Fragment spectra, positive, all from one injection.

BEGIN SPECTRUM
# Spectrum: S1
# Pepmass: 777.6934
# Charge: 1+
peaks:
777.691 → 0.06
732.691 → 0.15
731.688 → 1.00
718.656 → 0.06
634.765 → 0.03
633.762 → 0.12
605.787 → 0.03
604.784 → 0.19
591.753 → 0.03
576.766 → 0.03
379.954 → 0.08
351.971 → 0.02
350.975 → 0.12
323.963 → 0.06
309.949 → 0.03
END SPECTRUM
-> Ion formula C47H94NaO6+; adduct and structure open. Estimated probability 0.92. RT 289 s.
Peaks:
  731.688: C46H92NaO4+ (loss of CH2O2)
  777.691: C47H94NaO6+ (precursor)

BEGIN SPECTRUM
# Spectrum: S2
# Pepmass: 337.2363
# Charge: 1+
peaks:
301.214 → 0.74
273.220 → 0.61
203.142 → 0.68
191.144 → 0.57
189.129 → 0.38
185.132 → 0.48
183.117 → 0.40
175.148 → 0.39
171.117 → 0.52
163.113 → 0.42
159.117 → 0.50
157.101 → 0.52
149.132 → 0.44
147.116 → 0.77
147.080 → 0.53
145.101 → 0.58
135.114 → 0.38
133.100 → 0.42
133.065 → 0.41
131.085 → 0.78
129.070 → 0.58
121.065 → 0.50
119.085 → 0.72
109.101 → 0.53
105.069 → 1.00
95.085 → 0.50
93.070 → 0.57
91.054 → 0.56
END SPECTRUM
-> Ion formula C20H33O4+; adduct and structure open. Estimated probability 1.00. RT 295 s.
Peaks:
  91.054: C7H7+
  93.070: C7H9+
  95.085: C7H11+
  105.069: C8H9+
  109.101: C8H13+
  119.085: C9H11+
  121.065: C8H9O+
  129.070: C10H9+
  131.085: C10H11+
  133.065: C9H9O+
  133.100: C10H13+
  145.101: C11H13+
  147.080: C10H11O+
  147.116: C11H15+
  149.132: C11H17+
  157.101: C12H13+
  159.117: C12H15+
  171.117: C13H15+
  175.148: C13H19+
  183.117: C14H15+
  185.132: C14H17+
  191.144: C13H19O+
  203.142: C14H19O+
  273.220: C19H29O+ (loss of CH2O2 + H2O)
  301.214: C20H29O2+ (loss of 2 H2O)

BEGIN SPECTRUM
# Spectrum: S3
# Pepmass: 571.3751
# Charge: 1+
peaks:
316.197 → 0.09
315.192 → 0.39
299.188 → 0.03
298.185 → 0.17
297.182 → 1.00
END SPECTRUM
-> Ion formula C36H52NaO4+; adduct and structure open. Estimated probability 0.94. RT 301 s.
Peaks:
  297.182: C18H26NaO2+
  315.192: C18H28NaO3+

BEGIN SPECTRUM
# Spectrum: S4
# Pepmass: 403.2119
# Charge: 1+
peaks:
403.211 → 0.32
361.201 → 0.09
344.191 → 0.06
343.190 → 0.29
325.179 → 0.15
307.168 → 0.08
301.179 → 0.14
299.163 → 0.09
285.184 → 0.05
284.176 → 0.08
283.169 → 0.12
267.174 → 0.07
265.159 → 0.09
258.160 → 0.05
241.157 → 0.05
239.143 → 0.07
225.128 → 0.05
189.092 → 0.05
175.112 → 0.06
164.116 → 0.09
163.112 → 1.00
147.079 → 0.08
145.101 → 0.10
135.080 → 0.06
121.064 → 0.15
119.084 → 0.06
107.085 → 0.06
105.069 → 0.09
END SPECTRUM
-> Ion formula C23H31O6+; adduct and structure open. Class: Steroids and steroid derivatives. Estimated probability 1.00. RT 305 s.
Peaks:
  105.069: C8H9+
  107.085: C8H11+
  121.064: C8H9O+
  135.080: C9H11O+
  145.101: C11H13+
  163.112: C11H15O+
  175.112: C12H15O+
  225.128: C16H17O+
  239.143: C17H19O+
  265.159: C19H21O+
  267.174: C19H23O+
  283.169: C19H23O2+
  285.184: C19H25O2+
  299.163: C19H23O3+
  301.179: C19H25O3+
  307.168: C21H23O2+ (loss of C2H8O4)
  325.179: C21H25O3+ (loss of C2H6O3)
  343.190: C21H27O4+ (loss of C2H4O2)
  361.201: C21H29O5+ (loss of C2H2O)
  403.211: C23H31O6+ (precursor)

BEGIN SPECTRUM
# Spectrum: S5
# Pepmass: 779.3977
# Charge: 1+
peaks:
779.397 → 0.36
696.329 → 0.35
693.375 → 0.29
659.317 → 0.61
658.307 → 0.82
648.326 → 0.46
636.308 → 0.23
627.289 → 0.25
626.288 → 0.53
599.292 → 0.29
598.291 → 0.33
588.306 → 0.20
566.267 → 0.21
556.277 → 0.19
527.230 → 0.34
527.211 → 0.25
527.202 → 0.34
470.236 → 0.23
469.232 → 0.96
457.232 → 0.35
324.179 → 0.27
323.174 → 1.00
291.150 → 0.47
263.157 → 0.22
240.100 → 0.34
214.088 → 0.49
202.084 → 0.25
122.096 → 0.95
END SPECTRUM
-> C45H54N4O8, [M+H]+: Vinorelbine or an isomer (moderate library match). CCC1=CC2CN(C1)Cc1c([nH]c3ccccc13)C(C(=O)OC)(c1cc3c(cc1OC)N(C)C1C(O)(C(=O)OC)C(OC(C)=O)C4(CC)C=CCN5CCC31C54)C2. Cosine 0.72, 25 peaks. RT 311 s.
Peaks:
  122.096: C8H12N+
  291.150: C19H19N2O+
  323.174: C20H23N2O2+
  457.232: C25H33N2O6+
  566.267: C34H36N3O5+
  588.306: C34H42N3O6+
  626.288: C36H40N3O7+
  648.326: C36H46N3O8+
  658.307: C41H42N2O6+•
  779.397: C45H55N4O8+ (precursor)

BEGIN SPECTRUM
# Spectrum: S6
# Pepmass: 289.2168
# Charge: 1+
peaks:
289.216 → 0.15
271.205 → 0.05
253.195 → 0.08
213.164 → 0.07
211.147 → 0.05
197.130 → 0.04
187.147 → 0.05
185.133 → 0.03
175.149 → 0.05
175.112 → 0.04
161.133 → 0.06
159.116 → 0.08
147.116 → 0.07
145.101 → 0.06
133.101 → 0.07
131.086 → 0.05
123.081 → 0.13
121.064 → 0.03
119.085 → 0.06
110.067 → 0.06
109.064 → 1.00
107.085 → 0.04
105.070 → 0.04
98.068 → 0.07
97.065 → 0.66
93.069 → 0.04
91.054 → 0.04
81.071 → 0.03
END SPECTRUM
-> Neutral formula C19H28O2 ([M+H]+); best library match Testosterone, SMILES CC12CCC(=O)C=C1CCC1C2CCC2(C)C(O)CCC12. RT 315 s.
Peaks:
  81.071: C6H9+
  91.054: C7H7+
  93.069: C7H9+
  97.065: C6H9O+
  105.070: C8H9+
  107.085: C8H11+
  109.064: C7H9O+
  119.085: C9H11+
  121.064: C8H9O+
  123.081: C8H11O+
  131.086: C10H11+
  133.101: C10H13+
  145.101: C11H13+
  147.116: C11H15+
  159.116: C12H15+
  161.133: C12H17+
  175.112: C12H15O+
  185.133: C14H17+
  187.147: C14H19+
  211.147: C16H19+ (loss of C3H10O2)
  213.164: C16H21+ (loss of C3H8O2)
  253.195: C19H25+ (loss of 2 H2O)
  271.205: C19H27O+ (loss of H2O)
  289.216: C19H29O2+ (precursor)

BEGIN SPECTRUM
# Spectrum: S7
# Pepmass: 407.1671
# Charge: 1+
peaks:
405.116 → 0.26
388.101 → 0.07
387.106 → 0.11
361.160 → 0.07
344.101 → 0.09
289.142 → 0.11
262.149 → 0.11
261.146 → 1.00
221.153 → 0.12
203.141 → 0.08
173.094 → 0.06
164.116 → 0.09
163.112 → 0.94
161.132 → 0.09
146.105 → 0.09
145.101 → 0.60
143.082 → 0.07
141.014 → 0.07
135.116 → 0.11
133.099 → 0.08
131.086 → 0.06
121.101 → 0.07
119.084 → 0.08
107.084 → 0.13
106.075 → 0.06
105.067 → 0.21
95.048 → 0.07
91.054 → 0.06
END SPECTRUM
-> [M+Na]+ of C19H28O8. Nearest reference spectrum Artesunate, CC1CCC2C(C)C(OC(=O)CCC(=O)O)OC3OC4(C)CCC1C32OO4; the fit is partial, so an isomer is as likely. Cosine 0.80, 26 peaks. RT 336 s.
Peaks:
  91.054: C7H7+
  95.048: C6H7O+
  121.101: C9H13+
  131.086: C10H11+
  135.116: C10H15+
  145.101: C11H13+
  161.132: C12H17+
  163.112: C11H15O+
  173.094: C10H14NaO+
  221.153: C14H21O2+
  261.146: C14H22NaO3+
  361.160: C18H26NaO6+ (loss of CH2O2)

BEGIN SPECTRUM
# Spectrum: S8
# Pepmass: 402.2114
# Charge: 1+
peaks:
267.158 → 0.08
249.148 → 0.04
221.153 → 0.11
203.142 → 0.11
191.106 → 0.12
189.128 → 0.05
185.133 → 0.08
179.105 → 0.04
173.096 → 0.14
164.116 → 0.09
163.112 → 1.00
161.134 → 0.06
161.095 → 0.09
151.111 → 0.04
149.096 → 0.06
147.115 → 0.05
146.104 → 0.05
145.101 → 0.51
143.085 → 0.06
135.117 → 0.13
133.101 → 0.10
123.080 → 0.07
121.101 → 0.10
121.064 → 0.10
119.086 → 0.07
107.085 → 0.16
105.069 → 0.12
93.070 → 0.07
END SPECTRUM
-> C19H28O8, seen as [M+NH4]+. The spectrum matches Artesunate, CC1CCC2C(C)C(OC(=O)CCC(=O)O)OC3OC4(C)CCC1C32OO4 (MSI level 2). RT 336 s.
Peaks:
  93.070: C7H9+
  105.069: C8H9+
  107.085: C8H11+
  119.086: C9H11+
  121.064: C8H9O+
  121.101: C9H13+
  123.080: C8H11O+
  133.101: C10H13+
  135.117: C10H15+
  143.085: C11H11+
  145.101: C11H13+
  149.096: C10H13O+
  151.111: C10H15O+
  161.095: C11H13O+
  163.112: C11H15O+
  173.096: C12H13O+
  179.105: C11H15O2+
  185.133: C14H17+
  189.128: C13H17O+
  191.106: C12H15O2+
  203.142: C14H19O+
  221.153: C14H21O2+
  249.148: C15H21O3+
  267.158: C15H23O4+

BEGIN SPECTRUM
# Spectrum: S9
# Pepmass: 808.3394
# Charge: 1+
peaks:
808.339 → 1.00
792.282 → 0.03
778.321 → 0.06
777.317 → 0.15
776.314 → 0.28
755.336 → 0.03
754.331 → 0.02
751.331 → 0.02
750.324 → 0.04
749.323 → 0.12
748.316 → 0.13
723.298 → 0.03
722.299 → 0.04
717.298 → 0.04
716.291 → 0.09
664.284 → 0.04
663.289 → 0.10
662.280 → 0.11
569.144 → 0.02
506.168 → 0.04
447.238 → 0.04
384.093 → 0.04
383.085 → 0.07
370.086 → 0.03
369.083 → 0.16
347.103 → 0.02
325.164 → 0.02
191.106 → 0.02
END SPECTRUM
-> C43H51N3O11, [M+Na]+: Rifaximin or an isomer (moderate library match). COC1C=COC2(C)Oc3c(C)c(O)c4c(O)c(c5c(nc6cc(C)ccn65)c4c3C2=O)NC(=O)C(C)=CC=CC(C)C(O)C(C)C(O)C(C)C(OC(C)=O)C1C. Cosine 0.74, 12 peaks. RT 346 s.
Peaks:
  662.280: C37H41N3NaO7+
  776.314: C42H47N3NaO10+ (loss of CH4O)
  808.339: C43H51N3NaO11+ (precursor)

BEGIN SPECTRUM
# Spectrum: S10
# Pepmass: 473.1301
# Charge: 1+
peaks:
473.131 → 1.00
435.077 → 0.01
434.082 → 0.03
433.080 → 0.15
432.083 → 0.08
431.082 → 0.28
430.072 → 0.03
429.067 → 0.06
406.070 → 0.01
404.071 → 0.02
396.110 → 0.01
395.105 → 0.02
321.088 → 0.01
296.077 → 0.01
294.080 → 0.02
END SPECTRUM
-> [M+H]+, C27H22Cl2N4, CC(C)N=c1cc2n(-c3ccc(Cl)cc3)c3ccccc3nc-2cc1Nc1ccc(Cl)cc1, Clofazimine [level 2]. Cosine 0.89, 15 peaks. RT 362 s.
Peaks:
  321.088: C18H14ClN4+
  404.071: C23H16Cl2N3+ (loss of C4H7N)
  429.067: C24H15Cl2N4+ (loss of C3H8)
  431.082: C24H17Cl2N4+ (loss of C3H6)
  473.131: C27H23Cl2N4+ (precursor)

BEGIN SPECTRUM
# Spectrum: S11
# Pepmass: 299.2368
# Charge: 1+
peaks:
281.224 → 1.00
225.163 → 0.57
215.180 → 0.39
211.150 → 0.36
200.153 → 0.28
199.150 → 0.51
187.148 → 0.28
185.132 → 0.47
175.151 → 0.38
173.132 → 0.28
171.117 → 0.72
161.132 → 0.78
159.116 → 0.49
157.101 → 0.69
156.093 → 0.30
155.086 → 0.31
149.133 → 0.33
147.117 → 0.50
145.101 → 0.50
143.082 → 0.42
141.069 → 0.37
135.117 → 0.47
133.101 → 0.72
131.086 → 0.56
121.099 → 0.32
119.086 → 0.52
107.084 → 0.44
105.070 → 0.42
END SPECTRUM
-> Ion formula C21H31O+; adduct and structure open. Class: Steroids and steroid derivatives. Estimated probability 1.00. RT 377 s.
Peaks:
  105.070: C8H9+
  119.086: C9H11+
  131.086: C10H11+
  133.101: C10H13+
  135.117: C10H15+
  141.069: C11H9+
  145.101: C11H13+
  147.117: C11H15+
  149.133: C11H17+
  156.093: C12H12+•
  157.101: C12H13+
  159.116: C12H15+
  161.132: C12H17+
  171.117: C13H15+
  173.132: C13H17+
  185.132: C14H17+
  187.148: C14H19+
  215.180: C16H23+ (loss of C5H8O)
  225.163: C17H21+ (loss of C4H10O)
  281.224: C21H29+ (loss of H2O)

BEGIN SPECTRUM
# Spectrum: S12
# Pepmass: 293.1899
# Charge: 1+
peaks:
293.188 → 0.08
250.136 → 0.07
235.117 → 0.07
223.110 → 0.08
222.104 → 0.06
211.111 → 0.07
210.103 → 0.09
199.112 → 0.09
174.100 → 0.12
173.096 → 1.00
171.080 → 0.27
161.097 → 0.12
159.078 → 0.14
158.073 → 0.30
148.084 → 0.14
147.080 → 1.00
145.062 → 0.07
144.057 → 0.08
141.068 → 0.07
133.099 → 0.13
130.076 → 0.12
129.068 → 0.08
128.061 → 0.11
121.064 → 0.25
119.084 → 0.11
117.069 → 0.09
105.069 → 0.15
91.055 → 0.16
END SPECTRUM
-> Ion formula C21H25O+; adduct and structure open. Estimated probability 0.94. RT 396 s.
Peaks:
  91.055: C7H7+
  105.069: C8H9+
  117.069: C9H9+
  119.084: C9H11+
  121.064: C8H9O+
  128.061: C10H8+•
  147.080: C10H11O+
  158.073: C11H10O+•
  161.097: C11H13O+
  171.080: C12H11O+
  173.096: C12H13O+
  199.112: C14H15O+ (loss of C7H10)
  211.111: C15H15O+ (loss of C6H10)
  223.110: C16H15O+ (loss of C5H10)
  293.188: C21H25O+ (precursor)

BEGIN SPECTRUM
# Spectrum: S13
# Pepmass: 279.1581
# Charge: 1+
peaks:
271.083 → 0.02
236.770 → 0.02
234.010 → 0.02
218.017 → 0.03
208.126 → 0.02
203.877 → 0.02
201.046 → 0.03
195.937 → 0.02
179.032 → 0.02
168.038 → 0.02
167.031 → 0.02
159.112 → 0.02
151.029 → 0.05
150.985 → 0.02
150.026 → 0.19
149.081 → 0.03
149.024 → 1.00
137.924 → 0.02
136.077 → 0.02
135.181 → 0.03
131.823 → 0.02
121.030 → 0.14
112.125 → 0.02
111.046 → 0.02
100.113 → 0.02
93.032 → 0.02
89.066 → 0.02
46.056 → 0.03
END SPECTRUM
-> Ion C16H23O4+, likely [M+H]+ of C16H22O4; structure open. Estimated probability 0.98. RT 421 s.
Possible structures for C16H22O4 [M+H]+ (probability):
  Octyl hydrogen phthalate, CCCCCCCCOC(=O)c1ccccc1C(=O)O, p=0.10
  Diisobutyl phthalate, CC(C)COC(=O)c1ccccc1C(=O)OCC(C)C, p=0.09
  Dibutyl phthalate, CCCCOC(=O)c1ccccc1C(=O)OCCCC, p=0.05
  not listed, p=0.76
Peaks:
  149.024: C8H5O3+

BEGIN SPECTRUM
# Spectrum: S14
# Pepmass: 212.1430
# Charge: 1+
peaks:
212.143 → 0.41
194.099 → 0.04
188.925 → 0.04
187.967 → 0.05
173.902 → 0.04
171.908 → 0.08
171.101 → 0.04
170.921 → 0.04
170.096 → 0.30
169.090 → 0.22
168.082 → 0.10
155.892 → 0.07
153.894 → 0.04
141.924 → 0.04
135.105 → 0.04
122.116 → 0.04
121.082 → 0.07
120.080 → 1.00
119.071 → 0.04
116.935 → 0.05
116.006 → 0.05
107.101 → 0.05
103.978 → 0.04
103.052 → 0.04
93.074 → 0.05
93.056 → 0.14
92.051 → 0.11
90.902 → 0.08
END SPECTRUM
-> Ion C15H18N+, likely [M+H]+ of C15H17N; structure open. Estimated probability 0.95. RT 425 s.
Peaks:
  120.080: C8H10N+ (loss of C7H8)
  170.096: C12H12N+ (loss of C3H6)
  212.143: C15H18N+ (precursor)

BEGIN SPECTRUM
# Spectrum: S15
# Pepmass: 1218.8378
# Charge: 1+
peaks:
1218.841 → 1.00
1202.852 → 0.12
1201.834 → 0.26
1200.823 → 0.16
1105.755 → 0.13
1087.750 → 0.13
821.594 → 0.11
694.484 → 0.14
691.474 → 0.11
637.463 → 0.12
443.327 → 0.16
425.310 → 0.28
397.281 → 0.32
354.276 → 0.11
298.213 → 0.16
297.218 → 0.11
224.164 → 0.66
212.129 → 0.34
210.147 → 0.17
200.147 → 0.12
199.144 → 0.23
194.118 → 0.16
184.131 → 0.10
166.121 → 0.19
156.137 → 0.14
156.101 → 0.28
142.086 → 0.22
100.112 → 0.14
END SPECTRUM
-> [M+H]+ of C62H111N11O13: Cyclosporin C, CC=CCC(C)C(O)C1C(=O)NC(C(C)O)C(=O)N(C)CC(=O)N(C)C(CC(C)C)C(=O)NC(C(C)C)C(=O)N(C)C(CC(C)C)C(=O)NC(C)C(=O)NC(C)C(=O)N(C)C(CC(C)C)C(=O)N(C)C(CC(C)C)C(=O)N(C)C(C(C)C)C(=O)N1C, or an isomer much like it. Estimated probability 1.00. RT 428 s.
Possible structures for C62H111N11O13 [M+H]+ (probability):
  Cyclosporin C, CC=CCC(C)C(O)C1C(=O)NC(C(C)O)C(=O)N(C)CC(=O)N(C)C(CC(C)C)C(=O)NC(C(C)C)C(=O)N(C)C(CC(C)C)C(=O)NC(C)C(=O)NC(C)C(=O)N(C)C(CC(C)C)C(=O)N(C)C(CC(C)C)C(=O)N(C)C(C(C)C)C(=O)N1C, p=0.48
  [8'-Hydroxy-MeBmt]1-CsA, CCC1NC(=O)C(C(O)C(C)CC=CCO)N(C)C(=O)C(C(C)C)N(C)C(=O)C(CC(C)C)N(C)C(=O)C(CC(C)C)N(C)C(=O)C(C)NC(=O)C(C)NC(=O)C(CC(C)C)N(C)C(=O)C(C(C)C)NC(=O)C(CC(C)C)N(C)C(=O)CN(C)C1=O, p=0.15
  CC=CCC(C)C(O)C1C(=O)NC(CCO)C(=O)N(C)CC(=O)N(C)C(CC(C)C)C(=O)NC(C(C)C)C(=O)N(C)C(CC(C)C)C(=O)NC(C)C(=O)NC(C)C(=O)N(C)C(CC(C)C)C(=O)N(C)C(CC(C)C)C(=O)N(C)C(C(C)C)C(=O)N1C, p=0.08
  CC=CCC(C)C(O)C1C(=O)NC(CC)C(=O)N(C)CC(=O)N(C)C(CC(C)C)C(=O)NC(C)(C(C)O)C(=O)N(C)C(CC(C)C)C(=O)NC(C)C(=O)NC(C)C(=O)N(C)C(CC(C)C)C(=O)N(C)C(CC(C)C)C(=O)N(C)C(C(C)C)C(=O)N1C, p=0.04
  CC=CCC(C)C(O)C1C(=O)NC(CC)C(=O)N(C)CC(=O)N(C)C(CC(C)C)C(=O)NC(C(C)C)C(=O)N(C)C(CC(C)C)C(=O)NC(C)C(=O)NC(C)C(=O)N(C)C(CC(C)C)C(=O)N(C)C(CC(C)C)C(=O)N(C)C(O)(C(C)C)C(=O)N1C, p=0.03
  not listed, p=0.22
Peaks:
  100.112: C6H14N+
  142.086: C7H12NO2+
  156.101: C8H14NO2+
  166.121: C8H14N4+•
  194.118: C11H16NO2+
  199.144: C10H19N2O2+
  212.129: C14H16N2+•
  224.164: C13H22NO2+
  297.218: C16H29N2O3+
  298.213: C15H28N3O3+
  1201.834: C62H111N11O12+•
  1218.841: C62H112N11O13+ (precursor)

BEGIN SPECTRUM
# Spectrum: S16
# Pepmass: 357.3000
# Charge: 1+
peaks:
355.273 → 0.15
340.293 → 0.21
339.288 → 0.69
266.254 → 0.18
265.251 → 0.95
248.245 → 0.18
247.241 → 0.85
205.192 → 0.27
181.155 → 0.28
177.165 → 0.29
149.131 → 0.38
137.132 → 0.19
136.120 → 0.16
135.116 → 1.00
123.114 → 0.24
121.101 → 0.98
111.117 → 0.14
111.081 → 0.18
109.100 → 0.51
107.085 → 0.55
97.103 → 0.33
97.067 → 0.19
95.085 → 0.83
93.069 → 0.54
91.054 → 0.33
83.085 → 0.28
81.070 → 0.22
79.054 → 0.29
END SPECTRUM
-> Ion C21H41O4+, likely [M+H]+ of C21H40O4; structure open. Class: Glycerolipids. Estimated probability 0.95. RT 490 s.
Peaks:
  79.054: C6H7+
  81.070: C6H9+
  83.085: C6H11+
  91.054: C7H7+
  93.069: C7H9+
  95.085: C7H11+
  107.085: C8H11+
  109.100: C8H13+
  111.081: C7H11O+
  111.117: C8H15+
  121.101: C9H13+
  135.116: C10H15+
  137.132: C10H17+
  149.131: C11H17+
  247.241: C18H31+
  265.251: C18H33O+ (loss of C3H8O3)
  339.288: C21H39O3+ (loss of H2O)

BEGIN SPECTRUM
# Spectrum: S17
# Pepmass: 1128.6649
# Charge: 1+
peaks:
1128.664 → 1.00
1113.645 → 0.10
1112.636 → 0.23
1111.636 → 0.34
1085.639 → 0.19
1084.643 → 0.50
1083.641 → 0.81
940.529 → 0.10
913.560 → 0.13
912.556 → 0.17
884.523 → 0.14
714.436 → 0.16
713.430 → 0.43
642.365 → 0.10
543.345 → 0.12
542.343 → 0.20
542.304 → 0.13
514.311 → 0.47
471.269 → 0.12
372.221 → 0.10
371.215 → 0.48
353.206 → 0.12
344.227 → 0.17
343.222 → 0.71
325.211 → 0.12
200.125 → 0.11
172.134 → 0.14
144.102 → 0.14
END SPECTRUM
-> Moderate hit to valinomycin, CC1OC(=O)C(C(C)C)NC(=O)C(C(C)C)OC(=O)C(C(C)C)NC(=O)C(C)OC(=O)C(C(C)C)NC(=O)C(C(C)C)OC(=O)C(C(C)C)NC(=O)C(C)OC(=O)C(C(C)C)NC(=O)C(C(C)C)OC(=O)C(C(C)C)NC1=O; C54H90N6O18 as [M+NH4]+. The formula is firmer than the structure. RT 590 s.
Peaks:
  144.102: C7H14NO2+
  325.211: C17H29N2O4+
  1083.641: C53H91N6O17+ (loss of CH3NO)
  1084.643: C52H90N7O17+ (loss of C2H4O)
  1111.636: C54H91N6O18+ (loss of NH3)
  1112.636: C53H90N7O18+ (loss of CH4)
  1128.664: C54H94N7O18+ (precursor)

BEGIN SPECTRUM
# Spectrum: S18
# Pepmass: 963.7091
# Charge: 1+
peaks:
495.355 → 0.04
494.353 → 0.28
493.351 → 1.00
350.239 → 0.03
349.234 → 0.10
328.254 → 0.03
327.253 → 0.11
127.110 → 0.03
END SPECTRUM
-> Ion formula C54H100NaO12+; adduct and structure open. Class: Glycerolipids. Estimated probability 0.99. RT 593 s.
Peaks:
  327.253: C19H35O4+
  349.234: C19H34NaO4+

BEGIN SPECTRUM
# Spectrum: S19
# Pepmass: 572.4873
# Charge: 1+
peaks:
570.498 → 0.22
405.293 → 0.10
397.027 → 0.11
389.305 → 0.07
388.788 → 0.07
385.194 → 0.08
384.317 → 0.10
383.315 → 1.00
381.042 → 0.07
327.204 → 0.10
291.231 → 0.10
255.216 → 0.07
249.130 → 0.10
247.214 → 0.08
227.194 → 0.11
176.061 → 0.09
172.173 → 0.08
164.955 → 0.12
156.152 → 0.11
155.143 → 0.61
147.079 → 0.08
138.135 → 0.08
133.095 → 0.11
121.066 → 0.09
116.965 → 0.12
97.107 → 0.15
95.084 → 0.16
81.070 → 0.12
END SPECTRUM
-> triacylglycerol; TG 30:0; C33H62O6; [M+NH4]+. RT 680 s.
Peaks:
  81.070: C6H9+
  95.084: C7H11+
  155.143: C10H19O+
  291.231: C19H31O2+
  383.315: C23H43O4+

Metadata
MS platform: maXis
Method: maXis, positive mode
Material: 137 standards mixture
Dose: 5uM
Run type: standard
Title: 137 Standards maXis No Background Positive
Accession: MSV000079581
